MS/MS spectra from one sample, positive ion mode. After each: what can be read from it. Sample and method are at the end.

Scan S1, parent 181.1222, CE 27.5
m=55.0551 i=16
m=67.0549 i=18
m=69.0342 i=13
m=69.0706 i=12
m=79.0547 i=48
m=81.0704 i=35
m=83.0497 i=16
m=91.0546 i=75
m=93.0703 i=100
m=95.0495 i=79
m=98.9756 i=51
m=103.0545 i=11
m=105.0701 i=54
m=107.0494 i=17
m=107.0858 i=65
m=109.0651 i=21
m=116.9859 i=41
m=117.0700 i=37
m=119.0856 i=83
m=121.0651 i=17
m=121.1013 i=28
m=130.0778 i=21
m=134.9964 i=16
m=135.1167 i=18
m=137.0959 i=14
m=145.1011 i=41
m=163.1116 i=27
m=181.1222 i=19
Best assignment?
Likely formula C11H16O2 ([M+H]+, ion C11H17O2+). (p = 0.84).
Annotated peaks: 181.1222 = C11H17O2+ (precursor) | 163.1116 = C11H15O+ | 145.1011 = C11H13+ | 137.0959 = C9H13O+ | 135.1167 = C10H15+ | 130.0778 = C10H10+• | 121.1013 = C9H13+ | 121.0651 = C8H9O+ | 119.0856 = C9H11+ | 117.0700 = C9H9+ | 109.0651 = C7H9O+ | 107.0858 = C8H11+ | 107.0494 = C7H7O+ | 105.0701 = C8H9+ | 103.0545 = C8H7+ | 95.0495 = C6H7O+ | 93.0703 = C7H9+ | 91.0546 = C7H7+ | 83.0497 = C5H7O+ | 81.0704 = C6H9+ | 79.0547 = C6H7+ | 69.0706 = C5H9+ | 69.0342 = C4H5O+ | 67.0549 = C5H7+ | 55.0551 = C4H7+

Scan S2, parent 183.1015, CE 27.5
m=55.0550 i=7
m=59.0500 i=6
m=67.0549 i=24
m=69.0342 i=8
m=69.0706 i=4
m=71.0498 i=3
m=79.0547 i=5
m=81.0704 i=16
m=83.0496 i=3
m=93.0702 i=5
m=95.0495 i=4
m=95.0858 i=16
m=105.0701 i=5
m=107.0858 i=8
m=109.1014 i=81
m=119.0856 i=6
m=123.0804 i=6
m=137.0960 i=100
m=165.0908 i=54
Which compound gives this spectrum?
Likely formula C10H14O3 ([M+H]+, ion C10H15O3+). (p = 0.73).
Annotated peaks: 165.0908 = C10H13O2+ | 137.0960 = C9H13O+ | 123.0804 = C8H11O+ | 119.0856 = C9H11+ | 109.1014 = C8H13+ | 107.0858 = C8H11+ | 105.0701 = C8H9+ | 95.0858 = C7H11+ | 93.0702 = C7H9+ | 81.0704 = C6H9+ | 79.0547 = C6H7+ | 69.0342 = C4H5O+ | 67.0549 = C5H7+ | 59.0500 = C3H7O+ | 55.0550 = C4H7+

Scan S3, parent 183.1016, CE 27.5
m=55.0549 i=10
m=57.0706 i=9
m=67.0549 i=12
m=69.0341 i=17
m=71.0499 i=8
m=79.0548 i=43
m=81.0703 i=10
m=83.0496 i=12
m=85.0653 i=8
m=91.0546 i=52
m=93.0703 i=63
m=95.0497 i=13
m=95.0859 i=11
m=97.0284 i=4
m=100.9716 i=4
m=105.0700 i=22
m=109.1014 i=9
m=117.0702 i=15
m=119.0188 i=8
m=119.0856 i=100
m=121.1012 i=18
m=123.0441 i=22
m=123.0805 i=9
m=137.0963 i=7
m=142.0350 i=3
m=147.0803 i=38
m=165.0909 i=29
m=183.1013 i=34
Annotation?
Likely formula C10H14O3 ([M+H]+, ion C10H15O3+). (p = 0.94).
Annotated peaks: 183.1013 = C10H15O3+ (precursor) | 165.0909 = C10H13O2+ | 147.0803 = C10H11O+ | 137.0963 = C9H13O+ | 123.0805 = C8H11O+ | 123.0441 = C7H7O2+ | 121.1012 = C9H13+ | 119.0856 = C9H11+ | 117.0702 = C9H9+ | 109.1014 = C8H13+ | 105.0700 = C8H9+ | 97.0284 = C5H5O2+ | 95.0859 = C7H11+ | 95.0497 = C6H7O+ | 93.0703 = C7H9+ | 91.0546 = C7H7+ | 85.0653 = C5H9O+ | 83.0496 = C5H7O+ | 81.0703 = C6H9+ | 79.0548 = C6H7+ | 71.0499 = C4H7O+ | 69.0341 = C4H5O+ | 67.0549 = C5H7+ | 57.0706 = C4H9+ | 55.0549 = C4H7+

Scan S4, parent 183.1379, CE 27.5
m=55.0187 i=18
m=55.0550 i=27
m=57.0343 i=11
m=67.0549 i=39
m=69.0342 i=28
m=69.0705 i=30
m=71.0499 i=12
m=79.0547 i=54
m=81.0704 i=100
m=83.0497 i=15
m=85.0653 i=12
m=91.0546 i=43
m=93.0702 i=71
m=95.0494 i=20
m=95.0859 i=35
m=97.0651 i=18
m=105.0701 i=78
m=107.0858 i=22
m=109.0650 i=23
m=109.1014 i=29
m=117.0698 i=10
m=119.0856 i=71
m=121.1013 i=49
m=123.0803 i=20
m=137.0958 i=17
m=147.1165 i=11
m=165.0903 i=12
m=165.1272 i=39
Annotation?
The ion is C11H19O2+. (p = 1.00).
Annotated peaks: 165.1272 = C11H17O+ | 147.1165 = C11H15+ | 137.0958 = C9H13O+ | 123.0803 = C8H11O+ | 121.1013 = C9H13+ | 119.0856 = C9H11+ | 117.0698 = C9H9+ | 109.1014 = C8H13+ | 109.0650 = C7H9O+ | 107.0858 = C8H11+ | 105.0701 = C8H9+ | 97.0651 = C6H9O+ | 95.0859 = C7H11+ | 95.0494 = C6H7O+ | 93.0702 = C7H9+ | 91.0546 = C7H7+ | 85.0653 = C5H9O+ | 83.0497 = C5H7O+ | 81.0704 = C6H9+ | 79.0547 = C6H7+ | 71.0499 = C4H7O+ | 69.0705 = C5H9+ | 69.0342 = C4H5O+ | 67.0549 = C5H7+ | 57.0343 = C3H5O+ | 55.0550 = C4H7+ | 55.0187 = C3H3O+

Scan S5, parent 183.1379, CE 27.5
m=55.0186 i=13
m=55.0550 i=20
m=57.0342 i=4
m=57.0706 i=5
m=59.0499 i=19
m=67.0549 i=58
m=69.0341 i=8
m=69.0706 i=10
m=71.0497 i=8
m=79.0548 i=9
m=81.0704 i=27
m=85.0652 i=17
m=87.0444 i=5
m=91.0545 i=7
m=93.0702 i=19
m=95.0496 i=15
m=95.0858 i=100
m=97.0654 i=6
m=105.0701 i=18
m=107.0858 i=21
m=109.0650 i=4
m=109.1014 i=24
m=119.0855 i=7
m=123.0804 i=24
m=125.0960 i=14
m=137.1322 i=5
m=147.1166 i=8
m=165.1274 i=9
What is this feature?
Likely formula C11H18O2 ([M+H]+, ion C11H19O2+). (p = 0.93).
Annotated peaks: 165.1274 = C11H17O+ | 147.1166 = C11H15+ | 137.1322 = C10H17+ | 125.0960 = C8H13O+ | 123.0804 = C8H11O+ | 119.0855 = C9H11+ | 109.1014 = C8H13+ | 109.0650 = C7H9O+ | 107.0858 = C8H11+ | 105.0701 = C8H9+ | 97.0654 = C6H9O+ | 95.0858 = C7H11+ | 95.0496 = C6H7O+ | 93.0702 = C7H9+ | 91.0545 = C7H7+ | 87.0444 = C4H7O2+ | 85.0652 = C5H9O+ | 81.0704 = C6H9+ | 79.0548 = C6H7+ | 71.0497 = C4H7O+ | 69.0706 = C5H9+ | 69.0341 = C4H5O+ | 67.0549 = C5H7+ | 59.0499 = C3H7O+ | 57.0706 = C4H9+ | 57.0342 = C3H5O+ | 55.0550 = C4H7+ | 55.0186 = C3H3O+

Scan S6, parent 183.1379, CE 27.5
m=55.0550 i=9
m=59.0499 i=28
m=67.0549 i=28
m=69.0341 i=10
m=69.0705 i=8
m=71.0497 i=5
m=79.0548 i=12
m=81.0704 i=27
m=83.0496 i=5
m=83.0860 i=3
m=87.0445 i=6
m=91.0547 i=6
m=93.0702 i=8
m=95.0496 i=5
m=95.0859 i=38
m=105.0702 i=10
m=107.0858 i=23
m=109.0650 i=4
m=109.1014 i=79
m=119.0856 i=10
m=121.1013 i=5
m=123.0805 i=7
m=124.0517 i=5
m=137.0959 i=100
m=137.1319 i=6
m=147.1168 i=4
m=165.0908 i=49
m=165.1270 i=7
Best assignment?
Likely formula C11H18O2 ([M+H]+, ion C11H19O2+). (p = 0.94).
Annotated peaks: 165.1270 = C11H17O+ | 147.1168 = C11H15+ | 137.1319 = C10H17+ | 137.0959 = C9H13O+ | 123.0805 = C8H11O+ | 121.1013 = C9H13+ | 119.0856 = C9H11+ | 109.1014 = C8H13+ | 109.0650 = C7H9O+ | 107.0858 = C8H11+ | 105.0702 = C8H9+ | 95.0859 = C7H11+ | 95.0496 = C6H7O+ | 93.0702 = C7H9+ | 91.0547 = C7H7+ | 87.0445 = C4H7O2+ | 83.0496 = C5H7O+ | 81.0704 = C6H9+ | 79.0548 = C6H7+ | 71.0497 = C4H7O+ | 69.0705 = C5H9+ | 69.0341 = C4H5O+ | 67.0549 = C5H7+ | 59.0499 = C3H7O+ | 55.0550 = C4H7+

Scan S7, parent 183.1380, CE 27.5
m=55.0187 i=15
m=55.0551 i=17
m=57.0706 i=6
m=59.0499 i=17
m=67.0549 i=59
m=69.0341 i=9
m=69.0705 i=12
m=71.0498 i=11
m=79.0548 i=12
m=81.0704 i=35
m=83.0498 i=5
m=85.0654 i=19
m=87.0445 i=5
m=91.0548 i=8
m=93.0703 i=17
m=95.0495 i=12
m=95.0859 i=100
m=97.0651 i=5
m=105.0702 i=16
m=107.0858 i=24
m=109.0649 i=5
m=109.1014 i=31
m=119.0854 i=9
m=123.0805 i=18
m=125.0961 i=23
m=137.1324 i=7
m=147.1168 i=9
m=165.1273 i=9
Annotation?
Likely formula C11H18O2 ([M+H]+, ion C11H19O2+). (p = 0.93).
Annotated peaks: 165.1273 = C11H17O+ | 147.1168 = C11H15+ | 137.1324 = C10H17+ | 125.0961 = C8H13O+ | 123.0805 = C8H11O+ | 119.0854 = C9H11+ | 109.1014 = C8H13+ | 109.0649 = C7H9O+ | 107.0858 = C8H11+ | 105.0702 = C8H9+ | 97.0651 = C6H9O+ | 95.0859 = C7H11+ | 95.0495 = C6H7O+ | 93.0703 = C7H9+ | 91.0548 = C7H7+ | 87.0445 = C4H7O2+ | 85.0654 = C5H9O+ | 83.0498 = C5H7O+ | 81.0704 = C6H9+ | 79.0548 = C6H7+ | 71.0498 = C4H7O+ | 69.0705 = C5H9+ | 69.0341 = C4H5O+ | 67.0549 = C5H7+ | 59.0499 = C3H7O+ | 57.0706 = C4H9+ | 55.0551 = C4H7+ | 55.0187 = C3H3O+

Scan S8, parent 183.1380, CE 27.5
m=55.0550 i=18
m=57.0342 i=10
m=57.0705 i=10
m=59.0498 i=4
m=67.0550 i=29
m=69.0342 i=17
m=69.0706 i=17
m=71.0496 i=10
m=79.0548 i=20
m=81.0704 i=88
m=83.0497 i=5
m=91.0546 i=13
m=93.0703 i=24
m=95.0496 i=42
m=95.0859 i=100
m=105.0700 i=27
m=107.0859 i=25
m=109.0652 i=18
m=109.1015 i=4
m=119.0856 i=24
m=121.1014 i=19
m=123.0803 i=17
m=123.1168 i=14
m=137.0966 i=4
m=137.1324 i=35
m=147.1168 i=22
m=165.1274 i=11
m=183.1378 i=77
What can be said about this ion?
The ion is C11H19O2+. (p = 1.00).
Annotated peaks: 183.1378 = C11H19O2+ (precursor) | 165.1274 = C11H17O+ | 147.1168 = C11H15+ | 137.1324 = C10H17+ | 137.0966 = C9H13O+ | 123.1168 = C9H15+ | 123.0803 = C8H11O+ | 121.1014 = C9H13+ | 119.0856 = C9H11+ | 109.1015 = C8H13+ | 109.0652 = C7H9O+ | 107.0859 = C8H11+ | 105.0700 = C8H9+ | 95.0859 = C7H11+ | 95.0496 = C6H7O+ | 93.0703 = C7H9+ | 91.0546 = C7H7+ | 83.0497 = C5H7O+ | 81.0704 = C6H9+ | 79.0548 = C6H7+ | 71.0496 = C4H7O+ | 69.0706 = C5H9+ | 69.0342 = C4H5O+ | 67.0550 = C5H7+ | 59.0498 = C3H7O+ | 57.0705 = C4H9+ | 57.0342 = C3H5O+ | 55.0550 = C4H7+

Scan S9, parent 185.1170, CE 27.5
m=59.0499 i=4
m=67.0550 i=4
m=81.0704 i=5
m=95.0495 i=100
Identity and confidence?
The ion is C10H17O3+. (p = 1.00).
Annotated peaks: 95.0495 = C6H7O+ | 81.0704 = C6H9+

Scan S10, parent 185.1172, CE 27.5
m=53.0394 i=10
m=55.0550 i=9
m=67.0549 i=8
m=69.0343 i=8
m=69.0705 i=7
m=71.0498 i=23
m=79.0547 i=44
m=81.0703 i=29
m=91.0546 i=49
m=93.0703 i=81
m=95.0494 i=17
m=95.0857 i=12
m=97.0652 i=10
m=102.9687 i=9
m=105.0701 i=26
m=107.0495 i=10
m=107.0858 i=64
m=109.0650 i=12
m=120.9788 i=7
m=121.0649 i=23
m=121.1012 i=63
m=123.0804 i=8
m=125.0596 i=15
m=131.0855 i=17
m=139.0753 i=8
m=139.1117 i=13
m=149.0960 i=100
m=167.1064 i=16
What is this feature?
Likely formula C10H16O3 ([M+H]+, ion C10H17O3+). (p = 0.97).
Annotated peaks: 167.1064 = C10H15O2+ | 149.0960 = C10H13O+ | 139.1117 = C9H15O+ | 139.0753 = C8H11O2+ | 131.0855 = C10H11+ | 125.0596 = C7H9O2+ | 123.0804 = C8H11O+ | 121.1012 = C9H13+ | 121.0649 = C8H9O+ | 109.0650 = C7H9O+ | 107.0858 = C8H11+ | 107.0495 = C7H7O+ | 105.0701 = C8H9+ | 97.0652 = C6H9O+ | 95.0857 = C7H11+ | 95.0494 = C6H7O+ | 93.0703 = C7H9+ | 91.0546 = C7H7+ | 81.0703 = C6H9+ | 79.0547 = C6H7+ | 71.0498 = C4H7O+ | 69.0705 = C5H9+ | 69.0343 = C4H5O+ | 67.0549 = C5H7+ | 55.0550 = C4H7+ | 53.0394 = C4H5+

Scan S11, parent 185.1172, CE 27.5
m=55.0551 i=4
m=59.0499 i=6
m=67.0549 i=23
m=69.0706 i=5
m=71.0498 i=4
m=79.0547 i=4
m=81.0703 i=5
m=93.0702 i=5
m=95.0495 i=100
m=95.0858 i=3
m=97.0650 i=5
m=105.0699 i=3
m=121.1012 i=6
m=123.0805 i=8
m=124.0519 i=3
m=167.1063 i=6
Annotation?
The ion is C10H17O3+. (p = 1.00).
Annotated peaks: 167.1063 = C10H15O2+ | 123.0805 = C8H11O+ | 121.1012 = C9H13+ | 97.0650 = C6H9O+ | 95.0495 = C6H7O+ | 93.0702 = C7H9+ | 81.0703 = C6H9+ | 79.0547 = C6H7+ | 69.0706 = C5H9+ | 67.0549 = C5H7+ | 59.0499 = C3H7O+ | 55.0551 = C4H7+

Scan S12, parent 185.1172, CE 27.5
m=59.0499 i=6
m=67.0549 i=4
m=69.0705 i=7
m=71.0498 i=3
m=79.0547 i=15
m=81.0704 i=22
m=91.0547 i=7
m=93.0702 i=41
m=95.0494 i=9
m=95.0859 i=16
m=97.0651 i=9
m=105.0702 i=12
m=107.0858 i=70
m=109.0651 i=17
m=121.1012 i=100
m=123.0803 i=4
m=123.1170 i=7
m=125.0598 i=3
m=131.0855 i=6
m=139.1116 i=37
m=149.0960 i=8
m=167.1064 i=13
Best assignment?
The ion is C10H17O3+. (p = 0.99).
Annotated peaks: 167.1064 = C10H15O2+ | 149.0960 = C10H13O+ | 139.1116 = C9H15O+ | 131.0855 = C10H11+ | 123.1170 = C9H15+ | 121.1012 = C9H13+ | 109.0651 = C7H9O+ | 107.0858 = C8H11+ | 105.0702 = C8H9+ | 97.0651 = C6H9O+ | 95.0859 = C7H11+ | 95.0494 = C6H7O+ | 93.0702 = C7H9+ | 91.0547 = C7H7+ | 81.0704 = C6H9+ | 79.0547 = C6H7+ | 69.0705 = C5H9+ | 59.0499 = C3H7O+

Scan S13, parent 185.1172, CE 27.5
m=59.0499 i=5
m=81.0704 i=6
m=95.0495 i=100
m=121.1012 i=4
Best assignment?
The ion is C10H17O3+. (p = 1.00).
Annotated peaks: 121.1012 = C9H13+ | 95.0495 = C6H7O+ | 81.0704 = C6H9+ | 59.0499 = C3H7O+

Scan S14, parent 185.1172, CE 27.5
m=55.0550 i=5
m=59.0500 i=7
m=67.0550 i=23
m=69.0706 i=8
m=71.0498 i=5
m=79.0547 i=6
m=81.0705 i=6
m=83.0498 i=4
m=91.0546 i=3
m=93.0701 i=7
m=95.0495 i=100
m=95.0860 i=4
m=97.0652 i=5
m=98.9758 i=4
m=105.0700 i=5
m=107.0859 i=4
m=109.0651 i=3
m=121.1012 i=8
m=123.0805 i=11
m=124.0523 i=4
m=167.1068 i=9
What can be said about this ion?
The ion is C10H17O3+. (p = 1.00).
Annotated peaks: 167.1068 = C10H15O2+ | 123.0805 = C8H11O+ | 121.1012 = C9H13+ | 105.0700 = C8H9+ | 97.0652 = C6H9O+ | 95.0860 = C7H11+ | 95.0495 = C6H7O+ | 93.0701 = C7H9+ | 81.0705 = C6H9+ | 79.0547 = C6H7+ | 71.0498 = C4H7O+ | 69.0706 = C5H9+ | 67.0550 = C5H7+ | 59.0500 = C3H7O+ | 55.0550 = C4H7+

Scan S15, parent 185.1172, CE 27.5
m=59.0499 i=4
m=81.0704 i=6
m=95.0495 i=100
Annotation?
The ion is C10H17O3+. (p = 1.00).
Annotated peaks: 95.0495 = C6H7O+ | 81.0704 = C6H9+ | 59.0499 = C3H7O+

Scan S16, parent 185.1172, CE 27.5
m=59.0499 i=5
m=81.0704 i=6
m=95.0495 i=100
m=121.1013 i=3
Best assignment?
The ion is C10H17O3+. (p = 1.00).
Annotated peaks: 95.0495 = C6H7O+ | 81.0704 = C6H9+ | 59.0499 = C3H7O+

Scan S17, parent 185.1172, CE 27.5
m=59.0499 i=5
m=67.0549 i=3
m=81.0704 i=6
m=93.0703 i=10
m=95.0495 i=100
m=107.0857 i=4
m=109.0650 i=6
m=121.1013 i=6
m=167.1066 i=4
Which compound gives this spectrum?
Likely formula C10H16O3 ([M+H]+, ion C10H17O3+). (p = 0.91).
Annotated peaks: 121.1013 = C9H13+ | 109.0650 = C7H9O+ | 107.0857 = C8H11+ | 95.0495 = C6H7O+ | 93.0703 = C7H9+ | 81.0704 = C6H9+ | 59.0499 = C3H7O+

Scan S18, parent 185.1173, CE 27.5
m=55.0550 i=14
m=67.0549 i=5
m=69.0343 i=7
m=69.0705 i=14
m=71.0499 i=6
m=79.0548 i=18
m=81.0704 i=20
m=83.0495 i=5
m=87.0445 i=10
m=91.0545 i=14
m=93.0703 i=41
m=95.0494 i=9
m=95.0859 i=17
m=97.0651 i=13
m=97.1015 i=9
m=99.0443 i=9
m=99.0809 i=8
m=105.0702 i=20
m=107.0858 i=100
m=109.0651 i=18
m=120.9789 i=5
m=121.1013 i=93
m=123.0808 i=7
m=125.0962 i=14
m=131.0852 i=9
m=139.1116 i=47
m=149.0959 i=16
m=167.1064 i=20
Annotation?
Likely formula C10H16O3 ([M+H]+, ion C10H17O3+). (p = 0.81).
Annotated peaks: 167.1064 = C10H15O2+ | 149.0959 = C10H13O+ | 139.1116 = C9H15O+ | 131.0852 = C10H11+ | 125.0962 = C8H13O+ | 123.0808 = C8H11O+ | 121.1013 = C9H13+ | 109.0651 = C7H9O+ | 107.0858 = C8H11+ | 105.0702 = C8H9+ | 99.0809 = C6H11O+ | 99.0443 = C5H7O2+ | 97.1015 = C7H13+ | 97.0651 = C6H9O+ | 95.0859 = C7H11+ | 95.0494 = C6H7O+ | 93.0703 = C7H9+ | 91.0545 = C7H7+ | 87.0445 = C4H7O2+ | 83.0495 = C5H7O+ | 81.0704 = C6H9+ | 79.0548 = C6H7+ | 71.0499 = C4H7O+ | 69.0705 = C5H9+ | 69.0343 = C4H5O+ | 67.0549 = C5H7+ | 55.0550 = C4H7+

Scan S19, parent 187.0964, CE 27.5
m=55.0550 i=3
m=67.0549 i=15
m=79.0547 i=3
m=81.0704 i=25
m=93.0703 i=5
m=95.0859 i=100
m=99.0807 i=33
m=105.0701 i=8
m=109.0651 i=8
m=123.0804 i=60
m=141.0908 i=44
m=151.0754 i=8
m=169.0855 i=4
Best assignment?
Likely formula C9H14O4 ([M+H]+, ion C9H15O4+). (p = 0.84).
Annotated peaks: 169.0855 = C9H13O3+ | 151.0754 = C9H11O2+ | 141.0908 = C8H13O2+ | 123.0804 = C8H11O+ | 109.0651 = C7H9O+ | 105.0701 = C8H9+ | 99.0807 = C6H11O+ | 95.0859 = C7H11+ | 93.0703 = C7H9+ | 81.0704 = C6H9+ | 67.0549 = C5H7+

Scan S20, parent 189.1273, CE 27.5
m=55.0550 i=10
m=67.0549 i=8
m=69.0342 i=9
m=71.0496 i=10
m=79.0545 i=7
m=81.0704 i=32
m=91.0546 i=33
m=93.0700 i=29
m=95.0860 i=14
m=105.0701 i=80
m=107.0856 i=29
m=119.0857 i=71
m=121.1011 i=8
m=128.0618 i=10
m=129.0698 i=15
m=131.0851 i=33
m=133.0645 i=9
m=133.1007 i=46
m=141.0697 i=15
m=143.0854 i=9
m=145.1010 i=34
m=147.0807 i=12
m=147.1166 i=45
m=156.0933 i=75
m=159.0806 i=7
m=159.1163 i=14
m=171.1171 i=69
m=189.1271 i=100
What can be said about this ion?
The ion is C13H17O+. (p = 1.00).
Annotated peaks: 189.1271 = C13H17O+ (precursor) | 171.1171 = C13H15+ | 159.1163 = C12H15+ | 159.0806 = C11H11O+ | 156.0933 = C12H12+• | 147.1166 = C11H15+ | 147.0807 = C10H11O+ | 145.1010 = C11H13+ | 143.0854 = C11H11+ | 141.0697 = C11H9+ | 133.1007 = C10H13+ | 133.0645 = C9H9O+ | 131.0851 = C10H11+ | 129.0698 = C10H9+ | 128.0618 = C10H8+• | 121.1011 = C9H13+ | 119.0857 = C9H11+ | 107.0856 = C8H11+ | 105.0701 = C8H9+ | 95.0860 = C7H11+ | 93.0700 = C7H9+ | 91.0546 = C7H7+ | 81.0704 = C6H9+ | 79.0545 = C6H7+ | 71.0496 = C4H7O+ | 69.0342 = C4H5O+ | 67.0549 = C5H7+ | 55.0550 = C4H7+

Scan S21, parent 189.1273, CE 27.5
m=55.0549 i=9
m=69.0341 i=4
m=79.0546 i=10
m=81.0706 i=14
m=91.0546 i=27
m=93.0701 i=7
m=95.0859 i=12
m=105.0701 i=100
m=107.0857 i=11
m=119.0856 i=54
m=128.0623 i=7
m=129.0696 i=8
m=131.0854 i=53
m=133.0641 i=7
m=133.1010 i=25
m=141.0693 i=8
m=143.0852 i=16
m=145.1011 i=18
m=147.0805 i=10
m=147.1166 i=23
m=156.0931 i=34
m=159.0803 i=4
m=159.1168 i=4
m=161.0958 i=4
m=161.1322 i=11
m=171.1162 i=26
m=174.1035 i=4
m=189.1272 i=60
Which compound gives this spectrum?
The ion is C13H17O+. (p = 1.00).
Annotated peaks: 189.1272 = C13H17O+ (precursor) | 171.1162 = C13H15+ | 161.1322 = C12H17+ | 161.0958 = C11H13O+ | 156.0931 = C12H12+• | 147.1166 = C11H15+ | 147.0805 = C10H11O+ | 145.1011 = C11H13+ | 143.0852 = C11H11+ | 141.0693 = C11H9+ | 133.1010 = C10H13+ | 133.0641 = C9H9O+ | 131.0854 = C10H11+ | 129.0696 = C10H9+ | 119.0856 = C9H11+ | 107.0857 = C8H11+ | 105.0701 = C8H9+ | 95.0859 = C7H11+ | 93.0701 = C7H9+ | 91.0546 = C7H7+ | 81.0706 = C6H9+ | 79.0546 = C6H7+ | 69.0341 = C4H5O+ | 55.0549 = C4H7+

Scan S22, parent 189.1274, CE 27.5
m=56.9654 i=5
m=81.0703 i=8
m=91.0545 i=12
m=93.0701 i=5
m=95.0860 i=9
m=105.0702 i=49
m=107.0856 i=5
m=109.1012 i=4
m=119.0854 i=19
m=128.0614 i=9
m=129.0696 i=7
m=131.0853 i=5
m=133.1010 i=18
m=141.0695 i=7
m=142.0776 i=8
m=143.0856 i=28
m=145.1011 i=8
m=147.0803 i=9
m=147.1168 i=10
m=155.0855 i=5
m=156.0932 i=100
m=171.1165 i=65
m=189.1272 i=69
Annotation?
The ion is C13H17O+. (p = 1.00).
Annotated peaks: 189.1272 = C13H17O+ (precursor) | 171.1165 = C13H15+ | 156.0932 = C12H12+• | 155.0855 = C12H11+ | 147.1168 = C11H15+ | 147.0803 = C10H11O+ | 145.1011 = C11H13+ | 143.0856 = C11H11+ | 141.0695 = C11H9+ | 133.1010 = C10H13+ | 131.0853 = C10H11+ | 129.0696 = C10H9+ | 119.0854 = C9H11+ | 109.1012 = C8H13+ | 107.0856 = C8H11+ | 105.0702 = C8H9+ | 95.0860 = C7H11+ | 93.0701 = C7H9+ | 91.0545 = C7H7+ | 81.0703 = C6H9+

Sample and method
Organism listed for the study: Illicium henryi
Instrument: Q Exactive
Data set: Reference metabolome of Illicium henryi, several tissues, redundant spectra removed
